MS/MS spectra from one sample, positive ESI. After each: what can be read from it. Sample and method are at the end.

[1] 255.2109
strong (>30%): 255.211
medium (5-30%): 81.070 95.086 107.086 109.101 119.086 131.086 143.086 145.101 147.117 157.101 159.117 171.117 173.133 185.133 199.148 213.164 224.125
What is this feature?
Assigned ions: 199.148 C15H19+, 173.133 C13H17+, 119.086 C9H11+. Composition C19H27+; not identified further. RT 291 s.
Candidates for C19H28O [M+H-H2O]+, with the chance of each: 18-Norabieta-8,11,13-trien-4-ol, CC(C)c1ccc2c(c1)CCC1C(C)(O)CCCC21C (0.10) | none of these (0.90)

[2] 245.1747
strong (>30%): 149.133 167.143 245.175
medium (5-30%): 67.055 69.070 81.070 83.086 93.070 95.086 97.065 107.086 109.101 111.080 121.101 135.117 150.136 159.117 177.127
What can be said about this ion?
Assigned ions: 167.143 C11H19O+, 149.133 C11H17+. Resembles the [M+H]+ spectrum of Dodecanedioic acid (O=C(O)CCCCCCCCCCC(=O)O, m/z 231.1591); the precursor differs by +CH2. 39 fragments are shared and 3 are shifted. So [M+H]+ of C13H24O4. Most simply one more CH2 (methylated form or homolog), position undetermined. RT 285 s.

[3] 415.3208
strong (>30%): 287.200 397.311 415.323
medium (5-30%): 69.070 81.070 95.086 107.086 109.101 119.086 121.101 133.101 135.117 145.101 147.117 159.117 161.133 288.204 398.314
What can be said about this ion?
Assigned ions: 397.311 C27H41O2+, 287.200 C19H27O2+, 95.086 C7H11+. Composition C27H43O3+; not identified further. Likely class: Steroids and steroid derivatives. RT 287 s.

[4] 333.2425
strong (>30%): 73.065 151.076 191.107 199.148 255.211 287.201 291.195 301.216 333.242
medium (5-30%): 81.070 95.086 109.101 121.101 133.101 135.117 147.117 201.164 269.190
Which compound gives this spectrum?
Fragment formulas: 301.216 C20H29O2+, 291.195 C18H27O3+, 255.211 C19H27+, 191.107 C12H15O2+, 151.076 C9H11O2+, 73.065 C4H9O+. Composition C21H33O3+; not identified further. Likely class: Prenol lipids. RT 295 s.

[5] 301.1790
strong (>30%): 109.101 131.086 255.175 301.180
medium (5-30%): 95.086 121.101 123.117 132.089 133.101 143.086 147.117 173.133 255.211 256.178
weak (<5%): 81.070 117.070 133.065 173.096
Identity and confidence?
Fragment formulas: 255.175 C18H23O+, 131.086 C10H11+, 109.101 C8H13+. Likely formula C19H24O3 ([M+H]+, ion C19H25O3+). Likely class: Prenol lipids. RT 285 s.
Candidates for C19H24O3 [M+H]+, with the chance of each: Angustanoic acid G, CC(=O)c1ccc2c(c1)CCC1C(C)(C(=O)O)CCCC21C (0.49) | none of these (0.51)

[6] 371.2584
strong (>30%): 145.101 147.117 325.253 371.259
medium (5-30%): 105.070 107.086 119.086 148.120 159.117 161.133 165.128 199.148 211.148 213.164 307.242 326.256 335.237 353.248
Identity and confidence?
Fragment formulas: 353.248 C24H33O2+, 325.253 C23H33O+, 307.242 C23H31+, 199.148 C15H19+, 147.117 C11H15+, 145.101 C11H13+. Composition C24H35O3+; not identified further. Likely class: Steroids and steroid derivatives. RT 288 s.

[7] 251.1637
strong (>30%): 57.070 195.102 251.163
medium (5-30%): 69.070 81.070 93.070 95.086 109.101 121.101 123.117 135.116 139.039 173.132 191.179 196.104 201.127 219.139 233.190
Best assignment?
Likely formula C15H22O3 ([M+H]+, ion C15H23O3+). RT 293 s.
Candidates for C15H22O3 [M+H]+, with the chance of each: 3,5-Di-Tert-Butyl-4-Hydroxybenzoic Acid, CC(C)(C)c1cc(C(=O)O)cc(C(C)(C)C)c1O (0.15) | none of these (0.85)

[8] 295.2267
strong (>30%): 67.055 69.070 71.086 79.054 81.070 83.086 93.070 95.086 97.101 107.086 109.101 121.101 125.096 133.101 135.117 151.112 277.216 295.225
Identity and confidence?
Assigned ions: 95.086 C7H11+, 81.070 C6H9+, 67.055 C5H7+. Composition C18H31O3+; not identified further. RT 293 s.

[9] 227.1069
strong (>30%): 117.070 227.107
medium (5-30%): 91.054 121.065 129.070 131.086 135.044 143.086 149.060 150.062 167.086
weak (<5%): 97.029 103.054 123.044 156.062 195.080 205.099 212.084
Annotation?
Assigned ions: 149.060 C9H9O2+, 117.070 C9H9+, 91.054 C7H7+. Composition C15H15O2+; not identified further. RT 289 s.

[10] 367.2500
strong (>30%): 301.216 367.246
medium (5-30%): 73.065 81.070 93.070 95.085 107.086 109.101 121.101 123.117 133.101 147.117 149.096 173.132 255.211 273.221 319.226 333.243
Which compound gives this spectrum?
Fragment formulas: 319.226 C20H31O3+, 301.216 C20H29O2+, 273.221 C19H29O+, 255.211 C19H27+. Best ion formula, uncertain: C21H35O5+. RT 295 s.

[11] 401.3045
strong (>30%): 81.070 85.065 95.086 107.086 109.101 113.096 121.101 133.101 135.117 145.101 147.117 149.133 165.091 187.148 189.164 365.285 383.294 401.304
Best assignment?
Peaks explained: 383.294 C26H39O2+, 189.164 C14H21+, 165.091 C10H13O2+, 147.117 C11H15+, 95.086 C7H11+, 81.070 C6H9+. Composition C26H41O3+; not identified further. Likely class: Steroids and steroid derivatives. RT 286 s.

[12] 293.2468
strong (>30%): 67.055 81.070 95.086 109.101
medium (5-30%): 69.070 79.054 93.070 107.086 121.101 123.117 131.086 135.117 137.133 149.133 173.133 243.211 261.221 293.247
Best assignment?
Assigned ions: 123.117 C9H15+, 121.101 C9H13+, 109.101 C8H13+, 95.086 C7H11+, 81.070 C6H9+, 67.055 C5H7+. Composition C19H33O2+; not identified further. Likely class: Fatty Acyls. RT 286 s.

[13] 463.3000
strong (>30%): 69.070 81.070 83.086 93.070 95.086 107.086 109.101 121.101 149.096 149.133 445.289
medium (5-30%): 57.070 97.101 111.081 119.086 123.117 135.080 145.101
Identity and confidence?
Fragments: 149.133 C11H17+, 149.096 C10H13O+, 109.101 C8H13+, 107.086 C8H11+, 95.086 C7H11+, 83.086 C6H11+. Ion C28H44ClO3+; neutral C28H43ClO3, RDBE 7; structure open. RT 294 s.

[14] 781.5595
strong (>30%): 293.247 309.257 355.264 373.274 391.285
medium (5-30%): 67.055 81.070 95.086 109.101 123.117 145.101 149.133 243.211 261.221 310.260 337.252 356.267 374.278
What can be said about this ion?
Fragments: 373.274 C24H37O3+, 355.264 C24H35O2+, 309.257 C23H33+. Composition C48H77O8+; not identified further. Likely class: Steroids and steroid derivatives. RT 285 s.

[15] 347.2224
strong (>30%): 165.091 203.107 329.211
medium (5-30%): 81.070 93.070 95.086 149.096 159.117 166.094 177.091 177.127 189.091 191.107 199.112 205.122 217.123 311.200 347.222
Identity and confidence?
Fragment formulas: 329.211 C21H29O3+, 311.200 C21H27O2+, 217.123 C14H17O2+, 205.122 C13H17O2+, 203.107 C13H15O2+, 165.091 C10H13O2+. Likely formula C21H30O4 ([M+H]+, ion C21H31O4+). RT 289 s.
Candidates for C21H30O4 [M+H]+, with the chance of each: Cc1c(C)c2c(c(C)c1O)C=CC(C)(CCCC(C)CCC(=O)O)O2 (in silico) (0.13) | none of these (0.87)

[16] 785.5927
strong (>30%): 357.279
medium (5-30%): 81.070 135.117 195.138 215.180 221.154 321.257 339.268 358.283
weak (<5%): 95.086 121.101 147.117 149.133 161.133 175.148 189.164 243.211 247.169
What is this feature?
Fragment formulas: 357.279 C24H37O2+, 339.268 C24H35O+. Composition C48H81O8+; not identified further. Likely class: Steroids and steroid derivatives. RT 297 s.
Candidates for C24H40O4 [2M+H]+, with the chance of each: Deoxycholic acid, CC(CCC(=O)O)C1CCC2C3CCC4CC(O)CCC4(C)C3CC(O)C12C (0.30) | ChenoDeoxyCholic acid, CC(CCC(=O)O)C1CCC2C3C(O)CC4CC(O)CCC4(C)C3CCC12C (0.13) | Hyodeoxycholic acid, CC(CCC(=O)O)C1CCC2C3CC(O)C4CC(O)CCC4(C)C3CCC12C (0.05) | CC(CCC(=O)O)C1CCC2C3CCC4CC(O)CCC4(C)C3C(O)CC12C (0.04) | 1beta,3alpha-Dihydroxy-5beta-cholan-24-oic Acid, CC(CCC(=O)O)C1CCC2C3CCC4CC(O)CC(O)C4(C)C3CCC12C (0.03) | none of these (0.45)

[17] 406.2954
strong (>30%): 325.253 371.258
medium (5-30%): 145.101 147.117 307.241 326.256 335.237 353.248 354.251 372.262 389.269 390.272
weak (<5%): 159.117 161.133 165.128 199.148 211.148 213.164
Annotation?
Likely formula C24H36O4 ([M+NH4]+, ion C24H40NO4+). Likely class: Steroids and steroid derivatives. RT 288 s.
Candidates for C24H36O4 [M+NH4]+, with the chance of each: 3,12-Diketocholanic acid, CC(CCC(=O)O)C1CCC2C3CCC4CC(=O)CCC4(C)C3CC(=O)C12C (0.45) | 3,7-Diketocholanic acid, CC(CCC(=O)O)C1CCC2C3C(=O)CC4CC(=O)CCC4(C)C3CCC12C (0.07) | none of these (0.48)

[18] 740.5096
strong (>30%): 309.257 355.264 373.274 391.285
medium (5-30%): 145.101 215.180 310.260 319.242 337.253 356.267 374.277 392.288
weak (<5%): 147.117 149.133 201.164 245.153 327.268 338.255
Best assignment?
Unassigned. RT 284 s.

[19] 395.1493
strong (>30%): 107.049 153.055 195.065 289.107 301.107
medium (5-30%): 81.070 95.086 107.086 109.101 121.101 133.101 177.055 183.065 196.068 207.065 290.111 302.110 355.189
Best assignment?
Main product ions: 301.107 C17H17O5+, 289.107 C16H17O5+, 195.065 C10H11O4+, 183.065 C9H11O4+, 153.055 C8H9O3+, 107.049 C7H7O+. Likely formula C23H22O6 ([M+H]+, ion C23H23O6+). Likely class: Diarylheptanoids. RT 292 s.
Candidates for C23H22O6 [M+H]+, with the chance of each: COc1cc(O)c(Cc2ccccc2O)c(O)c1C(=O)CCc1ccc(O)cc1 (0.47) | none of these (0.53)

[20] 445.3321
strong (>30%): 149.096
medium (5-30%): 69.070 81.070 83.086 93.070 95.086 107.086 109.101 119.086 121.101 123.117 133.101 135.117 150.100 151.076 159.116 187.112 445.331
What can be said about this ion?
Main product ions: 149.096 C10H13O+, 95.086 C7H11+, 81.070 C6H9+. Composition C28H45O4+; not identified further. RT 296 s.

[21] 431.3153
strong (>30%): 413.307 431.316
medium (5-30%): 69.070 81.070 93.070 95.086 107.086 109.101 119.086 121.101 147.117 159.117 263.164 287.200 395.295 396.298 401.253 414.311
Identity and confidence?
Composition C27H43O4+; not identified further. RT 285 s.

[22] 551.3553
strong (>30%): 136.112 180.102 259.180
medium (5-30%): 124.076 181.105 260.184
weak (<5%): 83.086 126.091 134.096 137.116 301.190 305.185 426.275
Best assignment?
No confident match or formula. RT 297 s.

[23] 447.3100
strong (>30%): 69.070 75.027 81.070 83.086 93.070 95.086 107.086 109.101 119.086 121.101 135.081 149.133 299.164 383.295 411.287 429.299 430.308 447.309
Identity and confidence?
Composition C27H43O5+; not identified further. RT 291 s.

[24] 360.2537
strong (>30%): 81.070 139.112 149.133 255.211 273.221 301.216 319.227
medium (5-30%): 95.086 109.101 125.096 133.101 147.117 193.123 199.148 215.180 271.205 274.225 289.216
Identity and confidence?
Main product ions: 301.216 C20H29O2+, 273.221 C19H29O+, 255.211 C19H27+, 139.112 C9H15O+. Composition C22H34NO3+; not identified further. RT 292 s.

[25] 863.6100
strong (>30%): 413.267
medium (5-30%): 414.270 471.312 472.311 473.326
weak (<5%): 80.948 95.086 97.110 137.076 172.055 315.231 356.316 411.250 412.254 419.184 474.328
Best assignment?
No annotation. RT 286 s.

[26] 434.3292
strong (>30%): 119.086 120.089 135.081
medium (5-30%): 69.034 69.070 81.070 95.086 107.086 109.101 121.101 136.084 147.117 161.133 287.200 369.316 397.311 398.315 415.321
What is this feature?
Fragments: 135.081 C9H11O+, 119.086 C9H11+, 107.086 C8H11+. Composition C26H44NO4+; not identified further. RT 288 s.

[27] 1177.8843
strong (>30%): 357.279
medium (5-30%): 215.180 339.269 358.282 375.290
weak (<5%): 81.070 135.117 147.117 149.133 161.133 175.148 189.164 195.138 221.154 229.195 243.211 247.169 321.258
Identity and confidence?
Not annotated. RT 298 s.

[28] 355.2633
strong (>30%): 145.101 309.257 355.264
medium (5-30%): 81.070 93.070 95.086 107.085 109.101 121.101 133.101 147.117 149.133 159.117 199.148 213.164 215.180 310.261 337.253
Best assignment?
Fragments: 309.257 C23H33+, 145.101 C11H13+. Composition C24H35O2+; not identified further. Likely class: Steroids and steroid derivatives. May be an in-source fragment. RT 285 s.

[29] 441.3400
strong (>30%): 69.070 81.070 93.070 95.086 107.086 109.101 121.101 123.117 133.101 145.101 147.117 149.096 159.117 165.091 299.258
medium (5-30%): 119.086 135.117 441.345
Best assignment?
Fragment formulas: 299.258 C18H35O3+, 149.096 C10H13O+. Composition C29H45O3+; not identified further. RT 295 s.

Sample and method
Organism: Rattus norvegicus
Acquired on: Q Exactive
Material: feces
Project: ONR RatStudy
